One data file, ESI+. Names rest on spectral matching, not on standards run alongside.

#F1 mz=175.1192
84.0814 (2.5)
86.0967 (2.4)
92.9002 (19.7)
92.9501 (2.6)
112.0872 (9.3) "C5H10N3+"
114.1029 (2.3)
115.0867 (3.5) "C5H11N2O+"
116.0708 (72.9) "C5H10NO2+"
116.9720 (2.9)
119.0855 (2.5)
130.0975 (29.6) "C5H12N3O+"
133.8558 (3.5)
133.9271 (20.6)
133.9680 (4.7)
147.0808 (2.5)
151.9381 (58.3)
151.9779 (2.7)
157.1093 (5.4) "C6H13N4O+"
158.0924 (25.4) "C6H12N3O2+"
169.9501 (3.7)
175.1193 (100.0) "precursor"
C6H15N4O2+; most likely C6H14N4O2 as [M+H]+. No structure assigned. tR 0.6 min.
Candidates for C6H14N4O2 [M+H]+, with the chance of each: 37% Arginine, NC(N)=NCCCC(N)C(=O)O; 63% none of these

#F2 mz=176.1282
78.9976 (1.1)
84.0449 (2.5) "C4H6NO+"
84.9602 (9.4)
85.0289 (5.3) "C4H5O2+"
97.0080 (4.2)
98.0604 (1.1)
100.0761 (4.9) "C5H10NO+"
102.0918 (1.4) "C5H12NO+"
102.9706 (2.3)
106.9923 (9.1)
116.0708 (2.3) "C5H10NO2+"
117.0548 (32.3) "C5H9O3+"
118.0864 (1.2)
120.9810 (1.2)
125.0026 (12.6)
130.0864 (1.3)
143.9968 (1.4)
144.0656 (1.1)
158.0028 (4.4)
158.1176 (1.4) "C8H16NO2+"
159.1168 (1.3)
176.1281 (100.0) "precursor"
Composition C8H18NO3+; not identified further. tR 0.7 min.

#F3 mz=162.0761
84.0449 (100.0) "C4H6NO+"
84.9602 (40.5)
85.0289 (6.3) "C4H5O2+"
100.1124 (4.0)
102.0553 (7.6) "C4H8NO2+"
102.0917 (6.8)
102.9706 (9.4)
103.0393 (20.7) "C4H7O3+"
111.0235 (3.5)
116.0708 (62.9) "C5H10NO2+"
120.9810 (4.8)
125.9863 (3.1)
130.0499 (33.0) "C5H8NO3+"
143.9967 (4.1)
144.0654 (4.0) "C6H10NO3+"
145.0495 (10.3) "C6H9O4+"
162.0761 (11.5) "precursor"
C6H12NO4+; most likely C6H11NO4 as [M+H]+. No structure assigned. tR 0.7 min.

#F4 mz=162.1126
84.0450 (98.5) "C4H6NO+"
84.9602 (35.0)
85.0289 (7.0) "C4H5O2+"
102.0554 (6.7) "C4H8NO2+"
102.0917 (6.8) "C5H12NO+"
102.9706 (8.2)
103.0393 (24.2) "C4H7O3+"
111.0235 (3.8)
116.0708 (63.5) "C5H10NO2+"
120.9810 (4.4)
130.0080 (3.4)
130.0499 (33.8)
143.9968 (3.3)
144.0654 (3.7)
145.0495 (11.5)
162.1125 (100.0) "precursor"
Composition C7H16NO3+; not identified further. tR 0.7 min.

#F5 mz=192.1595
81.0704 (2.4) "C6H9+"
98.0968 (30.2) "C6H12N+"
114.0916 (3.4) "C6H12NO+"
116.1072 (14.2) "C6H14NO+"
138.1276 (2.6) "C9H16N+"
156.1382 (22.9) "C9H18NO+"
174.1487 (79.9) "C9H20NO2+"
192.1593 (100.0) "precursor"
[M+H]+, C9H21NO3, CC(O)CN(CC(C)O)CC(C)O, Triisopropanolamine [level 2]. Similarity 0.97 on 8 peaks. tR 0.8 min.

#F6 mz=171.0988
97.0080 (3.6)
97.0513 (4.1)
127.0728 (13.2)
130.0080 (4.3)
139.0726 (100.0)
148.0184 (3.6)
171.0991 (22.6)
C5H11N6O+; most likely C5H10N6O as [M+H]+. No structure assigned. tR 0.9 min.
Candidates for C5H10N6O [M+H]+, with the chance of each: 46% 2-N-(methoxymethyl)-1,3,5-triazine-2,4,6-triamine, COCNc1nc(N)nc(N)n1; 54% none of these

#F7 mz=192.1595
81.0704 (1.7) "C6H9+"
98.0969 (19.0) "C6H12N+"
102.0917 (5.1)
114.0916 (2.3) "C6H12NO+"
116.1072 (14.5) "C6H14NO+"
134.1176 (6.3)
138.1277 (1.4) "C9H16N+"
148.1331 (1.8)
156.1383 (12.0) "C9H18NO+"
174.1488 (42.7) "C9H20NO2+"
192.1594 (100.0) "precursor"
C9H21NO3, seen as [M+H]+. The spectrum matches Triisopropanolamine, CC(O)CN(CC(C)O)CC(C)O (MSI level 2). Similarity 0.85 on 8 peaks. tR 0.9 min.

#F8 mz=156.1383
82.0657 (0.5)
83.0497 (15.1) "C5H7O+"
84.0813 (1.8) "C5H10N+"
93.0577 (1.0)
95.0609 (0.6)
96.0448 (0.6)
96.0812 (1.1) "C6H10N+"
97.0652 (0.6)
98.0717 (0.5)
98.0968 (12.6) "C6H12N+"
100.0761 (0.9) "C5H10NO+"
110.0605 (0.8)
110.0715 (0.9)
110.0967 (1.7) "C7H12N+"
114.0552 (2.4)
138.0550 (1.0)
138.0915 (2.7)
138.1277 (4.3) "C9H16N+"
139.1117 (0.9) "C9H15O+"
156.1382 (100.0) "precursor"
Composition C9H18NO+; not identified further. Possibly formed in the source. tR 0.9 min.

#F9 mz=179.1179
80.0510 (3.4)
87.0446 (1.1)
97.0289 (2.3)
105.0703 (0.9) "C8H9+"
108.0448 (1.0) "C6H6NO+"
108.0810 (0.8) "C7H10N+"
119.0857 (0.8) "C9H11+"
120.0809 (2.1) "C8H10N+"
122.0603 (1.0) "C7H8NO+"
130.0652 (1.9) "C9H8N+"
132.0809 (5.7) "C9H10N+"
133.0764 (2.3) "C8H9N2+"
133.1010 (1.3)
134.0601 (1.7) "C8H8NO+"
134.0964 (0.8) "C9H12N+"
135.0916 (1.0) "C8H11N2+"
136.0759 (1.9) "C8H10NO+"
136.0994 (2.5) "C8H12N2+•"
137.0712 (0.9) "C7H9N2O+"
148.0756 (19.2) "C9H10NO+"
149.0025 (1.6)
151.0865 (1.5) "C8H11N2O+"
161.0709 (5.9)
161.0951 (1.2)
161.1071 (2.7) "C10H13N2+"
162.0548 (6.1)
162.0911 (2.7) "C10H12NO+"
179.1177 (100.0) "precursor"
Composition C10H15N2O+; not identified further. tR 0.9 min.

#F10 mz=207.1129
110.0604 (1.5) "C6H8NO+"
119.0857 (1.9) "C9H11+"
120.0810 (9.9) "C8H10N+"
122.0708 (2.2)
124.0751 (2.5) "C7H10NO+"
125.0026 (1.6)
132.0813 (1.6) "C9H10N+"
133.1004 (1.9) "C10H13+"
136.0756 (2.0) "C8H10NO+"
143.0136 (4.3)
146.0601 (4.6) "C9H8NO+"
147.0795 (2.1)
147.0909 (1.7) "C9H11N2+"
147.1168 (2.1)
148.0757 (3.9) "C9H10NO+"
161.0952 (2.6)
161.1327 (1.6)
162.0905 (2.0) "C10H12NO+"
163.0864 (3.3) "C9H11N2O+"
163.1231 (2.9) "C10H15N2+"
164.0489 (5.3)
175.0868 (6.2) "C10H11N2O+"
179.0132 (1.5)
179.0466 (1.5)
179.0815 (3.6) "C9H11N2O2+"
179.1180 (4.3) "C10H15N2O+"
189.1028 (7.8) "C11H13N2O+"
207.1118 (100.0) "precursor"
Composition C11H15N2O2+; not identified further. tR 0.9 min.

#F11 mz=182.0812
87.0446 (4.5) "C4H7O2+"
91.0547 (10.1) "C7H7+"
95.0496 (4.1) "C6H7O+"
103.0394 (9.2) "C4H7O3+"
112.9669 (3.6)
119.0494 (24.0) "C8H7O+"
122.0966 (3.1)
123.0443 (35.4) "C7H7O2+"
123.0920 (3.8)
127.0156 (7.1)
136.0757 (100.0) "C8H10NO+"
137.0361 (3.5)
140.0707 (3.9)
147.0440 (20.2) "C9H7O2+"
150.0550 (20.2) "C8H8NO2+"
154.0862 (9.7) "C8H12NO2+"
164.0702 (8.1) "C9H10NO2+"
164.1068 (24.7)
165.0317 (21.7)
165.0544 (41.2) "C9H9O3+"
182.0798 (26.2) "precursor"
Composition C9H12NO3+; not identified further. tR 0.9 min.

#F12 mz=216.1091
84.0562 (6.0) "C3H6N3+"
125.0459 (7.2) "C4H5N4O+"
139.0729 (4.0)
140.0776 (3.8)
151.0727 (3.4)
152.0567 (100.0) "C5H6N5O+"
154.0722 (75.7) "C5H8N5O+"
184.0829 (42.7) "C6H10N5O2+"
C7H14N5O3+; most likely C7H13N5O3 as [M+H]+. No structure assigned. tR 1.1 min.
Candidates for C7H13N5O3 [M+H]+, with the chance of each: 14% COCNc1nc(O)nc(NCOC)n1 (in silico); 86% none of these

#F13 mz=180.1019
120.0810 (3.3) "C8H10N+"
121.0651 (7.8) "C8H9O+"
134.0965 (20.6) "C9H12N+"
148.0758 (5.0) "C9H10NO+"
162.0913 (69.2) "C10H12NO+"
180.1018 (100.0) "precursor"
C10H14NO2+; most likely C10H13NO2 as [M+H]+. No structure assigned. tR 1.1 min.
Candidates for C10H13NO2 [M+H]+, with the chance of each: 10% fusaric acid, CCCCc1ccc(C(=O)O)nc1; 4% 3-(5-ethyl-2-pyridinyl)propanoic acid, CCc1ccc(CCC(=O)O)nc1; 86% none of these

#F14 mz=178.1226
87.0447 (1.0)
95.0861 (1.0) "C7H11+"
97.1016 (3.1) "C7H13+"
104.0534 (1.7)
106.9924 (0.8)
107.0733 (0.9)
113.9639 (2.5)
114.0916 (23.8) "C6H12NO+"
114.1280 (8.0)
120.0811 (1.4) "C8H10N+"
121.0891 (1.0)
125.0027 (1.4)
131.9744 (1.5)
132.0810 (1.7) "C9H10N+"
133.0507 (0.8)
134.0964 (1.3) "C9H12N+"
135.1041 (1.0)
136.0621 (0.8)
136.0755 (1.2) "C8H10NO+"
150.0556 (2.4)
150.0744 (1.7)
150.0911 (2.4) "C9H12NO+"
160.0754 (4.0)
160.0869 (2.1)
160.1124 (3.2) "C11H14N+"
161.0708 (2.1)
161.0984 (1.7)
178.1224 (100.0) "precursor"
Composition C11H16NO+; not identified further. tR 1.2 min.

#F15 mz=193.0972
86.0606 (14.2) "C4H8NO+"
93.0703 (1.8) "C7H9+"
96.0448 (1.6) "C5H6NO+"
101.0238 (1.8)
105.0701 (2.4) "C8H9+"
108.0447 (8.5) "C6H6NO+"
119.0856 (2.3) "C9H11+"
126.0551 (4.7) "C6H8NO2+"
133.0646 (1.8) "C9H9O+"
133.0758 (1.7) "C8H9N2+"
133.1013 (3.4)
134.0606 (1.9) "C8H8NO+"
145.0760 (2.3) "C9H9N2+"
146.0600 (4.9) "C9H8NO+"
147.0799 (2.4)
147.0912 (3.6) "C9H11N2+"
147.1168 (2.4)
148.0750 (2.3) "C9H10NO+"
149.1070 (2.2) "C9H13N2+"
151.0864 (1.9) "C8H11N2O+"
162.0913 (2.5)
163.0181 (4.7)
165.1024 (2.0) "C9H13N2O+"
166.0611 (1.9)
175.0870 (15.7) "C10H11N2O+"
176.0698 (2.1) "C10H10NO2+"
176.1060 (1.7)
193.0967 (100.0) "precursor"
Composition C10H13N2O2+; not identified further. tR 1.2 min.

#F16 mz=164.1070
87.0448 (0.7)
95.0607 (0.6)
100.0249 (1.1)
100.0759 (0.9) "C5H10NO+"
104.0532 (2.1)
105.0704 (0.7) "C8H9+"
106.0655 (0.6) "C7H8N+"
107.0734 (0.8) "C7H9N+•"
118.0654 (0.7) "C8H8N+"
118.9677 (0.8)
120.0811 (1.2) "C8H10N+"
121.0889 (1.1) "C8H11N+•"
122.0600 (0.7) "C7H8NO+"
129.0546 (0.6)
135.0679 (0.7)
135.0804 (0.8) "C9H11O+"
136.0506 (1.4)
136.0757 (2.8) "C8H10NO+"
141.0246 (1.5)
146.0191 (0.5)
146.0605 (1.5)
146.0964 (7.1) "C10H12N+"
147.0467 (1.0)
147.0667 (0.6)
147.0805 (4.5) "C10H11O+"
149.0699 (0.6)
149.0836 (2.6) "C9H11NO+•"
164.1069 (100.0) "precursor"
C10H14NO+; most likely C10H13NO as [M+H]+. No structure assigned. tR 1.2 min.
Candidates for C10H13NO [M+H]+, with the chance of each: 18% Methcathinone, CNC(C)C(=O)c1ccccc1; 82% none of these

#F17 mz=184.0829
82.0405 (3.6)
84.0562 (3.9)
86.0970 (8.8)
98.0353 (6.8) "C3H4N3O+"
113.9640 (3.3)
125.0000 (6.4)
125.0459 (20.2) "C4H5N4O+"
138.1277 (3.8)
151.0727 (9.9)
152.0564 (10.2) "C5H6N5O+"
152.0755 (37.4)
154.0723 (100.0) "C5H8N5O+"
Composition C6H10N5O2+; not identified further. Possibly formed in the source. tR 1.2 min.

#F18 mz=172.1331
84.0449 (2.8) "C4H6NO+"
84.0814 (2.3) "C5H10N+"
85.0654 (2.2) "C5H9O+"
86.0606 (2.9) "C4H8NO+"
96.0448 (7.9)
96.0812 (5.8) "C6H10N+"
97.0080 (2.2)
97.0891 (2.0)
98.0604 (2.6) "C5H8NO+"
98.0969 (2.2) "C6H12N+"
112.0759 (5.7) "C6H10NO+"
113.0600 (7.6) "C6H9O2+"
113.0840 (3.7)
114.0916 (18.5) "C6H12NO+"
121.0078 (5.5)
126.0915 (6.5) "C7H12NO+"
126.1279 (3.9) "C8H16N+"
128.1071 (1.9) "C7H14NO+"
130.0863 (3.5) "C6H12NO2+"
130.9665 (2.0)
136.1121 (3.2) "C9H14N+"
139.0181 (6.0)
148.9771 (2.1)
154.0863 (7.3)
154.1226 (12.0) "C9H16NO+"
155.0273 (2.8)
155.1177 (5.3)
172.1330 (100.0) "precursor"
C9H18NO2+; most likely C9H17NO2 as [M+H]+. No structure assigned. tR 1.2 min.

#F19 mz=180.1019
120.0810 (4.2) "C8H10N+"
121.0650 (3.6) "C8H9O+"
134.0965 (22.6) "C9H12N+"
148.0756 (10.0) "C9H10NO+"
152.0708 (2.4)
162.0913 (76.1) "C10H12NO+"
180.1017 (100.0) "precursor"
C10H14NO2+; most likely C10H13NO2 as [M+H]+. No structure assigned. tR 1.2 min.
Candidates for C10H13NO2 [M+H]+, with the chance of each: 10% fusaric acid, CCCCc1ccc(C(=O)O)nc1; 4% 3-(5-ethyl-2-pyridinyl)propanoic acid, CCc1ccc(CCC(=O)O)nc1; 86% none of these

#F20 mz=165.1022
109.0763 (1.4) "C6H9N2+"
119.0857 (1.3)
120.0810 (31.4) "C8H10N+"
123.0556 (1.0)
123.0919 (4.3) "C7H11N2+"
147.0916 (1.7) "C9H11N2+"
148.0755 (1.0)
165.1020 (100.0) "precursor"
C9H13N2O+; most likely C9H12N2O as [M+H]+. No structure assigned. tR 1.3 min.
Candidates for C9H12N2O [M+H]+, with the chance of each: 36% NC(=O)C(N)Cc1ccccc1; 64% none of these

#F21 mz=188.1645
83.0497 (3.3) "C5H7O+"
83.0861 (7.5) "C6H11+"
84.0450 (9.8) "C4H6NO+"
85.0289 (3.2) "C4H5O2+"
86.0605 (2.4)
88.0762 (23.4) "C4H10NO+"
106.0866 (61.6) "C4H12NO2+"
110.0604 (3.4)
111.0443 (5.8)
126.0550 (5.6)
128.0707 (9.2)
129.0912 (2.4)
146.0814 (1.9)
152.1433 (2.3)
170.0813 (3.9)
170.1540 (2.1)
188.1644 (100.0) "precursor"
C10H22NO2+; most likely C10H21NO2 as [M+H]+. No structure assigned. tR 1.3 min.
Candidates for C10H21NO2 [M+H]+, with the chance of each: 13% Cyclohexyldiethanolamine, OCCN(CCO)C1CCCCC1; 87% none of these

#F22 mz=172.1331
81.0341 (2.3) "C5H5O+"
84.0449 (3.3) "C4H6NO+"
84.0813 (2.6) "C5H10N+"
86.0605 (5.5) "C4H8NO+"
94.0656 (2.1) "C6H8N+"
96.0448 (6.5)
96.0812 (5.4) "C6H10N+"
97.0081 (2.0)
98.0605 (3.0) "C5H8NO+"
98.0969 (2.0) "C6H12N+"
112.0760 (9.4) "C6H10NO+"
112.1123 (2.2) "C7H14N+"
113.0600 (5.6) "C6H9O2+"
113.0840 (3.7)
114.0916 (17.7) "C6H12NO+"
121.0078 (7.0)
126.0915 (15.8) "C7H12NO+"
126.1278 (2.5) "C8H16N+"
130.0864 (4.2) "C6H12NO2+"
130.9664 (2.5)
136.1121 (2.8) "C9H14N+"
139.0181 (8.4)
148.9769 (2.5)
149.0025 (2.1)
154.0862 (10.6)
154.1225 (11.1) "C9H16NO+"
155.1181 (3.5)
172.1330 (100.0) "precursor"
C9H18NO2+; most likely C9H17NO2 as [M+H]+. No structure assigned. tR 1.3 min.

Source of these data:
Source given for the study: environmental samples
Instrument: Q Exactive
Preparation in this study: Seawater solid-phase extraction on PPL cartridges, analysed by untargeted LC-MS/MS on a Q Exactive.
Material: coastal sea water DOM
Extract: PPL solid-phase extraction
Project: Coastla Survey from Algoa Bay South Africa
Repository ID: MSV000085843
